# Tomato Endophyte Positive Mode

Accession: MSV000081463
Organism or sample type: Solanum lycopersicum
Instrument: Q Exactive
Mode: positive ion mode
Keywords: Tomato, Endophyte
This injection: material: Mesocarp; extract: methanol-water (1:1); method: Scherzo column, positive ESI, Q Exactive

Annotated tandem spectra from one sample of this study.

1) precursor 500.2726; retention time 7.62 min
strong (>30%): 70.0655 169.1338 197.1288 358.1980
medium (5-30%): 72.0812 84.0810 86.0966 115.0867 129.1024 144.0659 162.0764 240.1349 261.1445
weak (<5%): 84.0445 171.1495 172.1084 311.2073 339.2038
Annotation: Ion C22H38N5O8+, likely [M+H]+ of C22H37N5O8; structure open.
Possible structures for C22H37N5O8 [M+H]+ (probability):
  COC(=O)C(CCC(=O)O)NC(=O)C(NC(=O)C1CCCN1C(=O)C(C)NC(=O)C(C)N)C(C)C (in silico) (0.17)
  other (0.83)
Annotated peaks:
  358.1980: C16H28N3O6+
  261.1445: C11H21N2O5+
  240.1349: C11H18N3O3+
  197.1288: C10H17N2O2+
  169.1338: C9H17N2O+
  162.0764: C6H12NO4+
  144.0659: C6H10NO3+
  129.1024: C6H13N2O+
  115.0867: C5H11N2O+
  86.0966: C5H12N+
  84.0810: C5H10N+
  84.0445: C4H6NO+
  72.0812: C4H10N+
  70.0655: C4H8N+

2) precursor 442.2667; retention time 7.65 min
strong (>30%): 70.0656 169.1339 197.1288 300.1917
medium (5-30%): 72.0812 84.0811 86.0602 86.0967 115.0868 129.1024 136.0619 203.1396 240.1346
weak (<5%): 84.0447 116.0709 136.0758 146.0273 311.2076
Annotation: Ion C20H36N5O6+, likely [M+H]+ of C20H35N5O6; structure open. Likely class: Polypeptides.
Annotated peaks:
  300.1917: C14H26N3O4+
  240.1346: C11H18N3O3+
  203.1396: C9H19N2O3+
  197.1288: C10H17N2O2+
  169.1339: C9H17N2O+
  136.0619: C5H6N5+
  129.1024: C6H13N2O+
  116.0709: C5H10NO2+
  115.0868: C5H11N2O+
  86.0967: C5H12N+
  86.0602: C4H8NO+
  84.0811: C5H10N+
  72.0812: C4H10N+
  70.0656: C4H8N+

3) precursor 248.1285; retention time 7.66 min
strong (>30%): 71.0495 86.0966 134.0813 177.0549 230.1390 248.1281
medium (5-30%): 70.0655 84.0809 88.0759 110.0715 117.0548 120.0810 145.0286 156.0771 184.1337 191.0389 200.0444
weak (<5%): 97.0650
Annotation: Composition C14H18NO3+; not identified further. Likely class: Cinnamic acids and derivatives.
Possible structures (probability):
  COc1cc(C=CC(=O)OCC(C)(C)N)ccc1O as [M+H-H2O]+ (in silico) (0.12)
  COc1cc(C=CC(=O)N2CCCC2)ccc1O as [M+H]+ (0.10)
  other (0.78)
Annotated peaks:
  248.1281: C14H18NO3+ precursor
  177.0549: C10H9O3+
  145.0286: C9H5O2+
  134.0813: C5H12NO3+
  120.0810: C8H10N+
  117.0548: C5H9O3+
  97.0650: C6H9O+
  88.0759: C4H10NO+
  86.0966: C5H12N+
  84.0809: C5H10N+
  71.0495: C4H7O+
  70.0655: C4H8N+

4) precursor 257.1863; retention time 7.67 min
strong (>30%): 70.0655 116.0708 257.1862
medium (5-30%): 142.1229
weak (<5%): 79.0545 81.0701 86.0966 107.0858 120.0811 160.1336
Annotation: Ion C13H25N2O3+, likely [M+H]+ of C13H24N2O3; structure open.
Possible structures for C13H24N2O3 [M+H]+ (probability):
  NCCCCCCCC(=O)N1CCCC1C(=O)O (in silico) (0.22)
  other (0.78)
Annotated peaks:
  257.1862: C13H25N2O3+ precursor
  160.1336: C8H18NO2+
  142.1229: C8H16NO+
  116.0708: C5H10NO2+
  86.0966: C5H12N+
  70.0655: C4H8N+

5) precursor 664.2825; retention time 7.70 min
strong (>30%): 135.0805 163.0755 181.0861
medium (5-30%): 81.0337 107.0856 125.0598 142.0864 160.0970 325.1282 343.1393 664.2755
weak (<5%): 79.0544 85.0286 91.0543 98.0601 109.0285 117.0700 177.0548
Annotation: Tentative composition C29H46NO16+.
Annotated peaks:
  664.2755: C29H46NO16+ precursor
  343.1393: C16H23O8+
  325.1282: C16H21O7+
  181.0861: C10H13O3+
  163.0755: C10H11O2+
  160.0970: C7H14NO3+
  142.0864: C7H12NO2+
  135.0805: C9H11O+
  125.0598: C7H9O2+
  117.0700: C9H9+
  109.0285: C6H5O2+
  107.0856: C8H11+
  85.0286: C4H5O2+
  81.0337: C5H5O+
  79.0544: C6H7+

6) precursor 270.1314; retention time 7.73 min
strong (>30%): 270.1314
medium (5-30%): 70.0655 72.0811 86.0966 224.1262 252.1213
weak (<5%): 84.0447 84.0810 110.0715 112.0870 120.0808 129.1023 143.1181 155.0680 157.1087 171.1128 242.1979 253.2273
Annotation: Ion C11H21NNaO5+, likely [M+Na]+ of C11H21NO5; structure open. Another ion of the same compound would help confirm this.
Annotated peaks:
  270.1314: C11H21NNaO5+ precursor
  252.1213: C11H19NNaO4+
  224.1262: C10H19NNaO3+
  155.0680: C6H12NaO3+
  120.0808: C8H10N+
  86.0966: C5H12N+
  84.0810: C5H10N+
  84.0447: C4H6NO+
  72.0811: C4H10N+
  70.0655: C4H8N+

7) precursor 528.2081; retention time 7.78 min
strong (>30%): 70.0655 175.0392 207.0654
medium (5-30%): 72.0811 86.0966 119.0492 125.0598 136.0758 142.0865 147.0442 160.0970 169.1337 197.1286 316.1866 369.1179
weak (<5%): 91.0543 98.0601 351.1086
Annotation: Composition C24H34NO12+; not identified further.
Annotated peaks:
  369.1179: C17H21O9+
  351.1086: C17H19O8+
  207.0654: C11H11O4+
  175.0392: C10H7O3+
  160.0970: C7H14NO3+
  147.0442: C9H7O2+
  142.0865: C7H12NO2+
  136.0758: C8H10NO+
  125.0598: C7H9O2+
  119.0492: C8H7O+
  91.0543: C7H7+
  86.0966: C5H12N+
  72.0811: C4H10N+
  70.0655: C4H8N+

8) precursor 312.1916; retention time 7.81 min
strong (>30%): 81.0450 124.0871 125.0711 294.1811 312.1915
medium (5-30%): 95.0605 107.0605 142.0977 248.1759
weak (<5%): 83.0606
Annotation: Ion C15H26N3O4+, likely [M+H]+ of C15H25N3O4; structure open.
Possible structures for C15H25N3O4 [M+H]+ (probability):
  O=C(O)CCCCCCCC(=O)NC(CO)Cc1cnc[nH]1 (in silico) (0.22)
  other (0.78)
Annotated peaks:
  312.1915: C15H26N3O4+ precursor
  294.1811: C15H24N3O3+
  248.1759: C14H22N3O+
  142.0977: C6H12N3O+
  125.0711: C6H9N2O+
  124.0871: C6H10N3+
  107.0605: C6H7N2+
  95.0605: C5H7N2+
  81.0450: C4H5N2+

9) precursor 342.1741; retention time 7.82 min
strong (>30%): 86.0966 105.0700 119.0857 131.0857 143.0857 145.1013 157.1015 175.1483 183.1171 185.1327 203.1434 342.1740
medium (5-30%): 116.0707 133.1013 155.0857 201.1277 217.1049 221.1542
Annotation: Tentative composition C17H28NO4S+.
Annotated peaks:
  342.1740: C17H28NO4S+ precursor
  221.1542: C14H21O2+
  217.1049: C14H17S+
  203.1434: C14H19O+
  201.1277: C14H17O+
  185.1327: C14H17+
  183.1171: C14H15+
  175.1483: C13H19+
  157.1015: C12H13+
  155.0857: C12H11+
  145.1013: C11H13+
  143.0857: C11H11+
  133.1013: C10H13+
  131.0857: C10H11+
  119.0857: C9H11+
  116.0707: C5H10NO2+
  105.0700: C8H9+
  86.0966: C5H12N+

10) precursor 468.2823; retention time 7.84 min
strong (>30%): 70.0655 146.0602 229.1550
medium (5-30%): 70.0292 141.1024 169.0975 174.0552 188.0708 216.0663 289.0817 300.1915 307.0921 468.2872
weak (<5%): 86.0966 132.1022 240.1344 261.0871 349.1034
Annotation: Ion C22H38N5O6+, likely [M+H]+ of C22H37N5O6; structure open.
Possible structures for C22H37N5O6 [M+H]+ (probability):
  CC(C)CC(NC(=O)C1CCCN1C(=O)C(C)NC(=O)C1CCCN1C(=O)C(C)N)C(=O)O (in silico) (0.12)
  other (0.88)
Annotated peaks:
  468.2872: C22H38N5O6+ precursor
  300.1915: C14H26N3O4+
  240.1344: C11H18N3O3+
  229.1550: C11H21N2O3+
  216.0663: C12H10NO3+
  188.0708: C11H10NO2+
  174.0552: C10H8NO2+
  169.0975: C8H13N2O2+
  146.0602: C9H8NO+
  141.1024: C7H13N2O+
  132.1022: C6H14NO2+
  86.0966: C5H12N+
  70.0655: C4H8N+
  70.0292: C3H4NO+

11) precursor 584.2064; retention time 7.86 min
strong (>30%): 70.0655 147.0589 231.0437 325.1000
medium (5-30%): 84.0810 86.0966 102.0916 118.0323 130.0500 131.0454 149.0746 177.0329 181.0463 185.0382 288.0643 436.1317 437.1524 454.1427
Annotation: Ion C21H38N5O10S2+, likely [M+H]+ of C21H37N5O10S2; structure open.
Possible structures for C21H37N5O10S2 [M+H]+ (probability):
  CC(C)(CO)C(O)C(=O)NCCC(=O)NCCSSCC(NC(=O)CCC(N)C(=O)O)C(=O)NCC(=O)O (in silico) (0.23)
  other (0.77)
Annotated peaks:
  454.1427: C15H28N5O7S2+
  149.0746: C5H13N2OS+
  147.0589: C5H11N2OS+
  131.0454: C4H7N2O3+
  130.0500: C5H8NO3+
  118.0323: C4H8NOS+
  102.0916: C5H12NO+
  86.0966: C5H12N+
  84.0810: C5H10N+
  70.0655: C4H8N+

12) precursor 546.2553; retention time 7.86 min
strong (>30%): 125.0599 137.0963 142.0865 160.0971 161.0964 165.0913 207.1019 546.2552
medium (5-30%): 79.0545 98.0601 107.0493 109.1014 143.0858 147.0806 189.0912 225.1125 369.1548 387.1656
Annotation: Composition C25H40NO12+; not identified further.
Annotated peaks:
  546.2552: C25H40NO12+ precursor
  387.1656: C18H27O9+
  369.1548: C18H25O8+
  225.1125: C12H17O4+
  207.1019: C12H15O3+
  189.0912: C12H13O2+
  165.0913: C10H13O2+
  161.0964: C11H13O+
  160.0971: C7H14NO3+
  147.0806: C10H11O+
  143.0858: C11H11+
  142.0865: C7H12NO2+
  137.0963: C9H13O+
  125.0599: C7H9O2+
  109.1014: C8H13+
  107.0493: C7H7O+
  98.0601: C5H8NO+
  79.0545: C6H7+

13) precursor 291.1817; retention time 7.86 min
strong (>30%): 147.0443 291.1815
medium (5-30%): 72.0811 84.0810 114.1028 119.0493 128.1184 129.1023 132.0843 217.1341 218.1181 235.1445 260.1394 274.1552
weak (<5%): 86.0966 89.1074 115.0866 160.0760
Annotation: Ion C15H23N4O2+, likely [M+H]+ of C15H22N4O2; structure open. Likely class: Cinnamic acids and derivatives.
Possible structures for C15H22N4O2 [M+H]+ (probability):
  CNC(=N)NCCCCNC(=O)C=Cc1ccc(O)cc1 (in silico) (0.16)
  N=C(N)NCCCCCNC(=O)C=Cc1ccc(O)cc1 (in silico) (0.03)
  other (0.81)
Annotated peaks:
  291.1815: C15H23N4O2+ precursor
  274.1552: C15H20N3O2+
  260.1394: C14H18N3O2+
  235.1445: C13H19N2O2+
  218.1181: C13H16NO2+
  217.1341: C13H17N2O+
  147.0443: C9H7O2+
  129.1023: C6H13N2O+
  128.1184: C6H14N3+
  119.0493: C8H7O+
  114.1028: C5H12N3+
  84.0810: C5H10N+
  72.0811: C4H10N+

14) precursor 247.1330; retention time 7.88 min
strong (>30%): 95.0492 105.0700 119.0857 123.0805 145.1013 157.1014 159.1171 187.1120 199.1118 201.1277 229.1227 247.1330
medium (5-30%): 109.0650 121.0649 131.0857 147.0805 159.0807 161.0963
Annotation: Composition C15H19O3+; not identified further.
Annotated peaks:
  247.1330: C15H19O3+ precursor
  229.1227: C15H17O2+
  201.1277: C14H17O+
  199.1118: C14H15O+
  187.1120: C13H15O+
  161.0963: C11H13O+
  159.1171: C12H15+
  159.0807: C11H11O+
  157.1014: C12H13+
  147.0805: C10H11O+
  145.1013: C11H13+
  131.0857: C10H11+
  123.0805: C8H11O+
  121.0649: C8H9O+
  119.0857: C9H11+
  109.0650: C7H9O+
  105.0700: C8H9+
  95.0492: C6H7O+

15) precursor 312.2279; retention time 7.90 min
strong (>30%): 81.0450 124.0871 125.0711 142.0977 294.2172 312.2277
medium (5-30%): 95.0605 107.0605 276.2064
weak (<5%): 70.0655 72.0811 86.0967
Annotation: Ion C16H30N3O3+, likely [M+H]+ of C16H29N3O3; structure open.
Possible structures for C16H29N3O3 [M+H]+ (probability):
  O=C(CCCCCCCCCO)NC(CO)Cc1cnc[nH]1 (in silico) (0.13)
  other (0.87)
Annotated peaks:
  312.2277: C16H30N3O3+ precursor
  294.2172: C16H28N3O2+
  276.2064: C16H26N3O+
  142.0977: C6H12N3O+
  125.0711: C6H9N2O+
  124.0871: C6H10N3+
  107.0605: C6H7N2+
  95.0605: C5H7N2+
  81.0450: C4H5N2+

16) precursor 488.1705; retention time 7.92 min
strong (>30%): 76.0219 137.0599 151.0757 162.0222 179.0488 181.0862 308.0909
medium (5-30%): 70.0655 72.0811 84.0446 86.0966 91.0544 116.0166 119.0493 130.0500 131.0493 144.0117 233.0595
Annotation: Ion C20H30N3O9S+, likely [M+H]+ of C20H29N3O9S; structure open. Likely class: Carboxylic acids and derivatives.
Possible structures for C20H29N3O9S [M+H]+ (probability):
  COc1cc(C(CCO)SCC(NC(=O)CCC(N)C(=O)O)C(=O)NCC(=O)O)ccc1O (in silico) (0.18)
  COc1cc(CC(CO)SCC(NC(=O)CCC(N)C(=O)O)C(=O)NCC(=O)O)ccc1O (0.06)
  other (0.76)
Annotated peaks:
  181.0862: C10H13O3+
  162.0222: C5H8NO3S+
  151.0757: C9H11O2+
  144.0117: C5H6NO2S+
  137.0599: C8H9O2+
  131.0493: C9H7O+
  130.0500: C5H8NO3+
  119.0493: C8H7O+
  116.0166: C4H6NOS+
  91.0544: C7H7+
  86.0966: C5H12N+
  84.0446: C4H6NO+
  76.0219: C2H6NS+
  72.0811: C4H10N+
  70.0655: C4H8N+

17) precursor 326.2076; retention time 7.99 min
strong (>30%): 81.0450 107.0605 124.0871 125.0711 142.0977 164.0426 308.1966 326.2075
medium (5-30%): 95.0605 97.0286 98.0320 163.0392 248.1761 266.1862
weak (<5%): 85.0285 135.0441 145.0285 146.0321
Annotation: Ion C16H28N3O4+, likely [M+H]+ of C16H27N3O4; structure open.
Annotated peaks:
  326.2075: C16H28N3O4+ precursor
  308.1966: C16H26N3O3+
  266.1862: C14H24N3O2+
  248.1761: C14H22N3O+
  163.0392: C9H7O3+
  142.0977: C6H12N3O+
  125.0711: C6H9N2O+
  124.0871: C6H10N3+
  107.0605: C6H7N2+
  97.0286: C5H5O2+
  95.0605: C5H7N2+
  85.0285: C4H5O2+
  81.0450: C4H5N2+

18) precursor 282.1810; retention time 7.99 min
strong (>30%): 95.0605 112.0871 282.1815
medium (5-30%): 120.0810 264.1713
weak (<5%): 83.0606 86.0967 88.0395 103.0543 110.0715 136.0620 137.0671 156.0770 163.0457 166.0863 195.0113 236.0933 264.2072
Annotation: Ion C14H24N3O3+, likely [M+H]+ of C14H23N3O3; structure open.
Possible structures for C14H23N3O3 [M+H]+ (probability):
  His-C8:0, CCCCCCCC(=O)NC(Cc1ncc[nH]1)C(=O)O (0.23)
  3-(1H-imidazol-5-yl)-2-(octanoylamino)propanoic acid, CCCCCCCC(=O)NC(Cc1cnc[nH]1)C(=O)O (0.08)
  O=C(O)CCCCCCCC(=O)NCCc1cnc[nH]1 (in silico) (0.06)
  other (0.63)
Annotated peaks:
  282.1815: C14H24N3O3+ precursor
  264.1713: C14H22N3O2+
  120.0810: C8H10N+
  112.0871: C5H10N3+
  95.0605: C5H7N2+

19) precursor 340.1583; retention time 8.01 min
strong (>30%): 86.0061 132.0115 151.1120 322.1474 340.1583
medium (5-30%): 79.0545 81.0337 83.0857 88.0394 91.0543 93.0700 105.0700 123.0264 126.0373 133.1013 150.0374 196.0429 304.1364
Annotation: Tentative composition C17H26NO4S+.
Annotated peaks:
  340.1583: C17H26NO4S+ precursor
  322.1474: C17H24NO3S+
  304.1364: C17H22NO2S+
  196.0429: C9H10NO2S+
  151.1120: C10H15O+
  150.0374: C8H8NS+
  133.1013: C10H13+
  132.0115: C4H6NO2S+
  126.0373: C6H8NS+
  123.0264: C7H7S+
  105.0700: C8H9+
  93.0700: C7H9+
  91.0543: C7H7+
  88.0394: C3H6NO2+
  86.0061: C3H4NS+
  83.0857: C6H11+
  81.0337: C5H5O+
  79.0545: C6H7+

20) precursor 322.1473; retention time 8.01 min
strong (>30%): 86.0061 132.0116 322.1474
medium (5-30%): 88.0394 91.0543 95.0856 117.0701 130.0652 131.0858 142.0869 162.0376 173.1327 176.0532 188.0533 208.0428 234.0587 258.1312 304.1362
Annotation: Composition C17H24NO3S+; not identified further.
Annotated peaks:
  322.1474: C17H24NO3S+ precursor
  304.1362: C17H22NO2S+
  258.1312: C16H20NS+
  234.0587: C12H12NO2S+
  208.0428: C10H10NO2S+
  188.0533: C11H10NS+
  176.0532: C10H10NS+
  173.1327: C13H17+
  162.0376: C9H8NS+
  142.0869: C7H12NO2+
  132.0116: C4H6NO2S+
  131.0858: C10H11+
  130.0652: C9H8N+
  117.0701: C9H9+
  95.0856: C7H11+
  91.0543: C7H7+
  88.0394: C3H6NO2+
  86.0061: C3H4NS+

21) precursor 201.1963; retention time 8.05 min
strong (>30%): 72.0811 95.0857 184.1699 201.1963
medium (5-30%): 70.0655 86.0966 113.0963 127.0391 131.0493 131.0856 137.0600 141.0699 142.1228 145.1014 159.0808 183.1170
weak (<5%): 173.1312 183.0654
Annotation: Ion C11H25N2O+, likely [M+H]+ of C11H24N2O; structure open.
Annotated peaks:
  201.1963: C11H25N2O+ precursor
  184.1699: C11H22NO+
  142.1228: C8H16NO+
  113.0963: C7H13O+
  95.0857: C7H11+
  86.0966: C5H12N+
  72.0811: C4H10N+
  70.0655: C4H8N+

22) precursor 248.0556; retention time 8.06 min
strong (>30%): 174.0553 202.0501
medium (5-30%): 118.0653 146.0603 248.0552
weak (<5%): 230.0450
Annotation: Composition C12H10NO5+; not identified further.
Annotated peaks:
  248.0552: C12H10NO5+ precursor
  202.0501: C11H8NO3+
  174.0553: C10H8NO2+
  146.0603: C9H8NO+
  118.0653: C8H8N+

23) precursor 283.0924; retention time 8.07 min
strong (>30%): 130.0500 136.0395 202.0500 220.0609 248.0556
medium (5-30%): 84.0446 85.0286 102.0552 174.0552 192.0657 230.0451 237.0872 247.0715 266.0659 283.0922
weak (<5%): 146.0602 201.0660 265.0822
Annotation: Composition C12H15N2O6+; not identified further.
Annotated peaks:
  283.0922: C12H15N2O6+ precursor
  266.0659: C12H12NO6+
  248.0556: C12H10NO5+
  247.0715: C12H11N2O4+
  237.0872: C11H13N2O4+
  230.0451: C12H8NO4+
  220.0609: C11H10NO4+
  202.0500: C11H8NO3+
  192.0657: C10H10NO3+
  174.0552: C10H8NO2+
  136.0395: C7H6NO2+
  130.0500: C5H8NO3+
  102.0552: C4H8NO2+
  85.0286: C4H5O2+
  84.0446: C4H6NO+

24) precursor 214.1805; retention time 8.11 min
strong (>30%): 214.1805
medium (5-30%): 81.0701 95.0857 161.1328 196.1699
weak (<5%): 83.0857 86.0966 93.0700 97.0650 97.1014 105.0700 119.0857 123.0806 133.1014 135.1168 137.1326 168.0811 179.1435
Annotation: Composition C12H24NO2+; not identified further.
Annotated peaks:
  214.1805: C12H24NO2+ precursor
  196.1699: C12H22NO+
  179.1435: C12H19O+
  161.1328: C12H17+
  137.1326: C10H17+
  135.1168: C10H15+
  133.1014: C10H13+
  119.0857: C9H11+
  105.0700: C8H9+
  97.1014: C7H13+
  97.0650: C6H9O+
  95.0857: C7H11+
  93.0700: C7H9+
  86.0966: C5H12N+
  83.0857: C6H11+
  81.0701: C6H9+

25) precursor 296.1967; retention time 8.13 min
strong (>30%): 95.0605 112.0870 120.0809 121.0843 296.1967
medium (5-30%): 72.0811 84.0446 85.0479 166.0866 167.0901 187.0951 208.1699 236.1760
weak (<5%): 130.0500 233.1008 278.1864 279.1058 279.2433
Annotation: Tentative composition C15H26N3O3+. Another ion of the same compound would help confirm this.
Annotated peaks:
  296.1967: C15H26N3O3+ precursor
  236.1760: C13H22N3O+
  208.1699: C13H22NO+
  166.0866: C9H12NO2+
  120.0809: C8H10N+
  112.0870: C5H10N3+
  95.0605: C5H7N2+
  84.0446: C4H6NO+
  72.0811: C4H10N+

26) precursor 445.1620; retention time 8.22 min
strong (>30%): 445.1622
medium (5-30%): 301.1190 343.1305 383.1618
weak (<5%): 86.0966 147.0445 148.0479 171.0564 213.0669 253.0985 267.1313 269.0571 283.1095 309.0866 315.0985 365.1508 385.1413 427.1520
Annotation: Ion C17H30N2NaO8S+, likely [M+Na]+ of C17H30N2O8S; structure open. Another ion of the same compound would help confirm this.
Annotated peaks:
  445.1622: C17H30N2NaO8S+ precursor
  427.1520: C17H28N2NaO7S+
  385.1413: C15H26N2NaO6S+
  383.1618: C16H28N2NaO5S+
  365.1508: C16H26N2NaO4S+
  343.1305: C13H24N2NaO5S+
  315.0985: C11H20N2NaO5S+
  283.1095: C11H20N2NaO3S+
  269.0571: C9H14N2NaO4S+
  267.1313: C11H20N2NaO4+
  253.0985: C10H18N2NaO2S+
  147.0445: C9H7O2+
  86.0966: C5H12N+

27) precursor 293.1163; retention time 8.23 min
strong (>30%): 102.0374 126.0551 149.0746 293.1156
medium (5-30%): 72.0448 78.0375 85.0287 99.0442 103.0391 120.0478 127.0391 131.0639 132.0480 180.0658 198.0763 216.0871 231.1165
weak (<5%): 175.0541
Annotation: Composition C11H21N2O5S+; not identified further.
Annotated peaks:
  293.1156: C11H21N2O5S+ precursor
  231.1165: C10H19N2O2S+
  216.0871: C9H14NO5+
  198.0763: C9H12NO4+
  180.0658: C9H10NO3+
  175.0541: C6H11N2O2S+
  149.0746: C5H13N2OS+
  132.0480: C5H10NOS+
  131.0639: C5H11N2S+
  127.0391: C6H7O3+
  126.0551: C6H8NO2+
  120.0478: C4H10NOS+
  103.0391: C4H7O3+
  102.0374: C4H8NS+
  99.0442: C5H7O2+
  85.0287: C4H5O2+
  78.0375: C2H8NS+
  72.0448: C3H6NO+

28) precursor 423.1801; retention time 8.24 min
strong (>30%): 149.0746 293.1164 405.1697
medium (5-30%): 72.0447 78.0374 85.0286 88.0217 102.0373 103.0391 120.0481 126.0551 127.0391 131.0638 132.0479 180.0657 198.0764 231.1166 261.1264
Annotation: Ion C17H31N2O8S+, likely [M+H]+ of C17H30N2O8S; structure open.
Possible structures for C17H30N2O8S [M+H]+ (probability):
  CC(C)(CO)C(O)C(=O)NCCC(=O)NCCSC(=O)CC(O)CCC(=O)O (0.11)
  CC(O)(CC(=O)O)CC(=O)SCCNC(=O)CCNC(=O)C(O)C(C)(C)CO (in silico) (0.05)
  other (0.84)
Annotated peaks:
  405.1697: C17H29N2O7S+
  293.1164: C11H21N2O5S+
  261.1264: C11H21N2O3S+
  231.1166: C10H19N2O2S+
  198.0764: C9H12NO4+
  180.0657: C9H10NO3+
  149.0746: C5H13N2OS+
  132.0479: C5H10NOS+
  131.0638: C5H11N2S+
  127.0391: C6H7O3+
  126.0551: C6H8NO2+
  120.0481: C4H10NOS+
  103.0391: C4H7O3+
  102.0373: C4H8NS+
  88.0217: C3H6NS+
  85.0286: C4H5O2+
  78.0374: C2H8NS+
  72.0447: C3H6NO+

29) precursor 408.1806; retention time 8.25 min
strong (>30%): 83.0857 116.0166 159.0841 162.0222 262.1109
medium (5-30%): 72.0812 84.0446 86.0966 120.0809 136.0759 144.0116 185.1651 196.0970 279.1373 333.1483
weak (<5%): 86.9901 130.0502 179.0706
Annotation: Ion C16H30N3O7S+, likely [M+H]+ of C16H29N3O7S; structure open.
Possible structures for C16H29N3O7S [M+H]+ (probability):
  CCCC(CCO)SCC(NC(=O)CCC(N)C(=O)O)C(=O)NCC(=O)O (0.30)
  other (0.70)
Annotated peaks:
  333.1483: C14H25N2O5S+
  279.1373: C11H23N2O4S+
  262.1109: C11H20NO4S+
  196.0970: C10H14NO3+
  185.1651: C10H21N2O+
  179.0706: C10H11O3+
  162.0222: C5H8NO3S+
  159.0841: C8H15OS+
  144.0116: C5H6NO2S+
  136.0759: C8H10NO+
  130.0502: C5H8NO3+
  120.0809: C8H10N+
  116.0166: C4H6NOS+
  86.9901: C3H3OS+
  86.0966: C5H12N+
  84.0446: C4H6NO+
  83.0857: C6H11+
  72.0812: C4H10N+
